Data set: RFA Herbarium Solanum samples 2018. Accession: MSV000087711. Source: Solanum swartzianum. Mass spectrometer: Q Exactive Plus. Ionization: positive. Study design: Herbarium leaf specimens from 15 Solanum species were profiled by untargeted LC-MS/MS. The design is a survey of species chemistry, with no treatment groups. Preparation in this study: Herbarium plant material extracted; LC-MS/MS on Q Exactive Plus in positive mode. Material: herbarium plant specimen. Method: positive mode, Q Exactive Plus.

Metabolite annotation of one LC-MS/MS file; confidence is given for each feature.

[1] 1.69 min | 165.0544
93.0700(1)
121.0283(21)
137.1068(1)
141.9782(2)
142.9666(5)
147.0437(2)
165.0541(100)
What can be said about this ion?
The ion is C9H9O3+. (p = 0.96).
Peak assignments: 165.0541: C9H9O3+ (precursor); 147.0437: C9H7O2+; 121.0283: C7H5O2+; 93.0700: C7H9+

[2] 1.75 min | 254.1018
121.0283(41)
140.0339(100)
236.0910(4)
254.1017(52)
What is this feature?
C12H16NO5+; most likely C12H15NO5 as [M+H]+. No structure assigned. (p = 0.75).
Peak assignments: 254.1017: C12H16NO5+ (precursor); 236.0910: C12H14NO4+; 140.0339: C6H6NO3+; 121.0283: C7H5O2+
Chance of each structure for C12H15NO5 [M+H]+: 0.04 O=C(O)CCCCCOC(=O)c1cccnc1O (in silico); 0.04 CC(C)CC(OC(=O)c1cccnc1O)C(=O)O (in silico); 0.03 CC(CCCC(=O)O)OC(=O)c1cccnc1O (in silico); 0.89 none of these

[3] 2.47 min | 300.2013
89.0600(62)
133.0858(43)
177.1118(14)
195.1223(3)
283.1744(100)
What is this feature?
Best structure, with high confidence: Hexaethylene glycol, OCCOCCOCCOCCOCCOCCO (C12H26O7, [M+NH4]+). (p = 0.94).
Peak assignments: 283.1744: C12H27O7+; 133.0858: C6H13O3+ (piece *CCOCCOCCO); 89.0600: C4H9O2+ (piece *CCOCCO)
Chance of each structure for C12H26O7 [M+NH4]+: 0.94 Hexaethylene glycol, OCCOCCOCCOCCOCCOCCO; 0.06 none of these

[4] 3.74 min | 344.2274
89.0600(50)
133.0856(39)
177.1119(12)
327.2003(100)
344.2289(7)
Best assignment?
Best structure, with high confidence: heptaethylene glycol, OCCOCCOCCOCCOCCOCCOCCO (C14H30O8, [M+NH4]+). (p = 0.94).
Peak assignments: 344.2289: C14H34NO8+ (precursor); 327.2003: C14H31O8+; 177.1119: C8H17O4+ (piece *CCOCCOCCOCCO); 133.0856: C6H13O3+ (piece *CCOCCOCCO); 89.0600: C4H9O2+ (piece *CCOCCO)
Chance of each structure for C14H30O8 [M+NH4]+: 0.94 heptaethylene glycol, OCCOCCOCCOCCOCCOCCOCCO; 0.06 none of these

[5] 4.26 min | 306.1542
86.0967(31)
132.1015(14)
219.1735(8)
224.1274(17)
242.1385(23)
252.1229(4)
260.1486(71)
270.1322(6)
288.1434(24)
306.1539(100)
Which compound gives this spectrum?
C13H24NO7+; most likely C13H23NO7 as [M+H]+. No structure assigned. (p = 0.84).
Peak assignments: 306.1539: C13H24NO7+ (precursor); 288.1434: C13H22NO6+; 260.1486: C12H22NO5+; 252.1229: C13H18NO4+; 242.1385: C12H20NO4+; 224.1274: C12H18NO3+; 132.1015: C6H14NO2+; 86.0967: C5H12N+
Chance of each structure for C13H23NO7 [M+H]+: 0.21 CCC(C)C(NC(=O)C1(O)CC(O)C(O)C(O)C1)C(=O)O; 0.05 CC(C)CC(NC(=O)C1(O)CC(O)C(O)C(O)C1)C(=O)O (in silico); 0.74 none of these
